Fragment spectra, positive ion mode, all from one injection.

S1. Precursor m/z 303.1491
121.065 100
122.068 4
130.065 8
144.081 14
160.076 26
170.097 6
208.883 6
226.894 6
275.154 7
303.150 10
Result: Best ion formula, uncertain: C20H19N2O+. Retention 10.0 min.

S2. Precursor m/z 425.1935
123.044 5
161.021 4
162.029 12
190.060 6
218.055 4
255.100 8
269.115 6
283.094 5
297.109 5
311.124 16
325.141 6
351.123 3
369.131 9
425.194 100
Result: Fragment formulas: 369.131 C19H22NaO6+, 311.124 C17H20NaO4+, 269.115 C15H18NaO3+, 255.100 C14H16NaO3+. C23H30NaO6+; most likely C23H30O6 as [M+Na]+. No structure assigned. Retention 10.0 min.
Candidates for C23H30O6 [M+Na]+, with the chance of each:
- COc1cc(=O)oc(C2(C)OC2C(C)=CC(C)=CC2(C)OC(C)C3(C)OC23)c1C: 0.08
- COc1cc(=O)oc(C(C)=CC(C)=CC(C)=CC2(CO)OC(C)C3(C)OC23)c1C (in silico): 0.04
- Citreoviridin, COc1cc(=O)oc(C=CC=CC=CC(C)=CC2(C)OC(C)C(C)(O)C2O)c1C: 0.04
- COc1cc(=O)oc(C(C)=CC(C)=CC2(C)OC2C2(C)OC(C)C3(C)OC32)c1C (in silico): 0.03
- other: 0.81

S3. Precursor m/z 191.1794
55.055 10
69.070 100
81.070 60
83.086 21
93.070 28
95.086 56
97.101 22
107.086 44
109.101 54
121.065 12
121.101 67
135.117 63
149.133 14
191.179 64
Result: The ion is C14H23+. Retention 10.0 min.

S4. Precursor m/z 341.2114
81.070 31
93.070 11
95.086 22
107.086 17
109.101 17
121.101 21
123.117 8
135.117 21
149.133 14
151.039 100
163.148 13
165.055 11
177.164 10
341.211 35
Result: Fragments: 151.039 C8H7O3+, 81.070 C6H9+. The ion is C22H29O3+. Class: Prenol lipids. Retention 9.9 min.

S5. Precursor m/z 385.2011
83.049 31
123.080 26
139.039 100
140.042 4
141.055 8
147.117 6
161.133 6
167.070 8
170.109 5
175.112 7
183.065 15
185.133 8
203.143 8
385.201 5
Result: Assigned ions: 139.039 C7H7O3+, 123.080 C8H11O+, 83.049 C5H7O+. The ion is C23H29O5+. Retention 10.0 min.
Candidates, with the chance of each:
- COc1cc(=O)oc(C2(C)OC2C(C)=CC(C)=CC2(C)OC(C)C3(C)OC23)c1C as [M+H-H2O]+: 0.15
- COc1cc(=O)oc(C(C)=CC(C)(O)C(O)C(C)=CC2(C)OC(C)C3(C)OC23)c1C as [M+H-2H2O]+: 0.11
- Norpenicyrone, COc1cc(=O)oc(C(C)(O)C=C(C)C(O)C(C)=CC2(C)OC(C)C3(C)OC23)c1C as [M+H-2H2O]+: 0.10
- COc1cc(=O)oc(C(C)(O)C(O)C(C)=CC(C)=CC2(C)OC(C)C3(C)OC23)c1C as [M+H-2H2O]+: 0.04
- other: 0.60

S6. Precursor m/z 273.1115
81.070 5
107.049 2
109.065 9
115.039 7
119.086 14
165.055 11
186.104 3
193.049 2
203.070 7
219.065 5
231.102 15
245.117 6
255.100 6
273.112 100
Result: Peaks explained: 231.102 C14H15O3+, 119.086 C9H11+. The ion is C16H17O4+. Retention 10.0 min.

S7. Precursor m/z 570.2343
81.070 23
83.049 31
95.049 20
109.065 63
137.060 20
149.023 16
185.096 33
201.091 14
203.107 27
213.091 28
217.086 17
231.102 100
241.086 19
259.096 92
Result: C30H36NO10+; most likely C30H32O10 as [M+NH4]+. No structure assigned. Class: Naphthopyrans. Retention 10.0 min.
Candidates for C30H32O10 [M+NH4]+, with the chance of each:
- CC(C)=CC(O)C12OC1C(=O)C1=C(C2=O)C2OC(C)C1C1C(C)OC=C3C(=O)C4(C(O)C=C(C)C)OC4C(=O)C321: 0.30
- CC(C)=CC(O)C12OC1C(=O)C1=C(C2=O)C2C(C)OC1C13C(=O)C4(C(O)C=C(C)C)OC4C(=O)C1=COC(C)C23: 0.15
- CC(C)=CC(O)C12OC1C(=O)C1=C(C2=O)C2C(C)OC1C13C(=O)C4OC4(C(O)C=C(C)C)C(=O)C1=COC(C)C23 (in silico): 0.03
- other: 0.52

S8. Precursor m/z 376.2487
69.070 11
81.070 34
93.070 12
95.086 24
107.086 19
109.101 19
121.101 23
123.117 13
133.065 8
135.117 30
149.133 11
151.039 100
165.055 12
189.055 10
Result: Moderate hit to 4-hydroxy-3-[(2E,6E)-4-hydroxy-3,7,11-trimethyldodeca-2,6,10-trienyl]benzoic acid, CC(C)=CCCC(C)=CCC(O)C(C)=CCc1cc(C(=O)O)ccc1O; C22H30O4 as [M+NH4]+. The formula is firmer than the structure. Class: Prenol lipids. Retention 9.9 min.

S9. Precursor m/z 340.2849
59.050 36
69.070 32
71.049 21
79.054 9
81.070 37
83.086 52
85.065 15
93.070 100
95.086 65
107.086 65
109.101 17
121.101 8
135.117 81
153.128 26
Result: C20H38NO3+; most likely C20H34O3 as [M+NH4]+. No structure assigned. Retention 10.0 min.

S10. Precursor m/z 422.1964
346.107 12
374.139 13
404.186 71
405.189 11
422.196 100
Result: C25H28NO5+; most likely C25H27NO5 as [M+H]+. No structure assigned. Retention 10.0 min.

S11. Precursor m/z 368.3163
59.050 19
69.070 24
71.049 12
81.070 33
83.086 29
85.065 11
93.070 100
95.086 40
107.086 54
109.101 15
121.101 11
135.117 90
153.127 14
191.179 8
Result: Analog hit: FA 18:1;O | [M+CH3CN+H]+ | delta +28.0313 | +C2H4. (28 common, 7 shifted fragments) So [M+CH3CN+H]+ of C20H38O3. The link is tentative. Retention 10.0 min.

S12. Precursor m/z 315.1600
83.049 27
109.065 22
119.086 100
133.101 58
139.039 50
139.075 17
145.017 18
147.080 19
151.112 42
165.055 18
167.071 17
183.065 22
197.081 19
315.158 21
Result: Peaks explained: 151.112 C10H15O+, 139.039 C7H7O3+, 133.101 C10H13+, 119.086 C9H11+, 109.065 C7H9O+, 83.049 C5H7O+. The ion is C19H23O4+. Retention 10.0 min.

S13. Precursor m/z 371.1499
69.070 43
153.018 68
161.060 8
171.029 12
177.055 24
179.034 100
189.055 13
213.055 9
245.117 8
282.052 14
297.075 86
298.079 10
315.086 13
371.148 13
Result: C21H22O6, [M+H]+: 5,7-dihydroxy-2-[4-hydroxy-3-methoxy-5-(3-methylbut-2-enyl)phenyl]-2,3-dihydrochromen-4-one or an isomer (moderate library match). COc1cc(C2CC(=O)c3c(O)cc(O)cc3O2)cc(CC=C(C)C)c1O. Belongs to Phenylpropanoids and polyketides / Flavonoids. Retention 9.9 min.

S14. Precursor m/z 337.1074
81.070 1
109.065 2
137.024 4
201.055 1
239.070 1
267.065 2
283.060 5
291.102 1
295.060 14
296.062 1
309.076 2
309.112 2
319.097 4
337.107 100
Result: Level 3: C20H16O5 | [M+H]+ | Glabrone or isomer | CC1(C)C=Cc2c(ccc(-c3coc4cc(O)ccc4c3=O)c2O)O1. Class: Phenylpropanoids and polyketides > Isoflavonoids. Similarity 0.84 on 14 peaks. Retention 9.9 min.

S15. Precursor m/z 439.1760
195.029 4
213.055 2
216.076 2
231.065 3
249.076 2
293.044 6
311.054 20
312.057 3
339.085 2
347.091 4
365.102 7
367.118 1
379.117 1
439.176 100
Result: C25H27O7+; most likely C25H26O7 as [M+H]+. No structure assigned. Class: Isoflavonoids. Retention 9.9 min.

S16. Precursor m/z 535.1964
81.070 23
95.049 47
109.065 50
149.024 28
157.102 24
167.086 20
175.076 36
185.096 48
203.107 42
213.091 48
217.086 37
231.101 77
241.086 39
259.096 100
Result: Peaks explained: 259.096 C15H15O4+, 231.101 C14H15O3+. The ion is C30H31O9+. Class: Naphthopyrans. Retention 10.0 min.

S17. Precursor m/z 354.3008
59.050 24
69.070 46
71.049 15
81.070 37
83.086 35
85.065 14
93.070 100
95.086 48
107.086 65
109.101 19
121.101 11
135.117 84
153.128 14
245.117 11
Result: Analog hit: FA 18:1;O | [M+CH3CN+H]+ | delta +14.0157 | +CH2. 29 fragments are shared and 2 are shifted. Likely C19H36O3, observed as [M+CH3CN+H]+. The link is tentative. Retention 10.0 min.

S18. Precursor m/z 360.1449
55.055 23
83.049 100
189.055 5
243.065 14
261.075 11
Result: Main product ions: 261.075 C14H13O5+, 243.065 C14H11O4+, 189.055 C11H9O3+, 83.049 C5H7O+, 55.055 C4H7+. C19H22NO6+; most likely C19H18O6 as [M+NH4]+. No structure assigned. Class: Coumarins and derivatives. Retention 9.9 min.
Candidates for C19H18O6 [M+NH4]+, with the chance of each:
- CC=C(C)C(=O)OC1C(=O)c2c(ccc3ccc(=O)oc23)OC1(C)C: 0.11
- CC(C)=CC(=O)OC1C(=O)c2c(ccc3ccc(=O)oc23)OC1(C)C (in silico): 0.03
- other: 0.86

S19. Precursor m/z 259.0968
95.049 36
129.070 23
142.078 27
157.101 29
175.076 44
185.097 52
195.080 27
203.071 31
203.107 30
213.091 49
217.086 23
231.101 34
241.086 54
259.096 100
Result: Main product ions: 241.086 C15H13O3+, 213.091 C14H13O2+, 185.097 C13H13O+, 175.076 C11H11O2+. The ion is C15H15O4+. Possibly an in-source product of S16. Retention 10.0 min.

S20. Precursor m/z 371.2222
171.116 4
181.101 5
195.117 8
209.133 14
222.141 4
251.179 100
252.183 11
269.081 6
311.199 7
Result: The ion is C23H31O4+. Class: Prenol lipids. Retention 10.0 min.

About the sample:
Mass spectrometer: Q-Exactive plus
Method: MS1 resolution 17K, TOP8
Dose: concentration level 1
Run type: standard
Material: NIH standard mixture
Project: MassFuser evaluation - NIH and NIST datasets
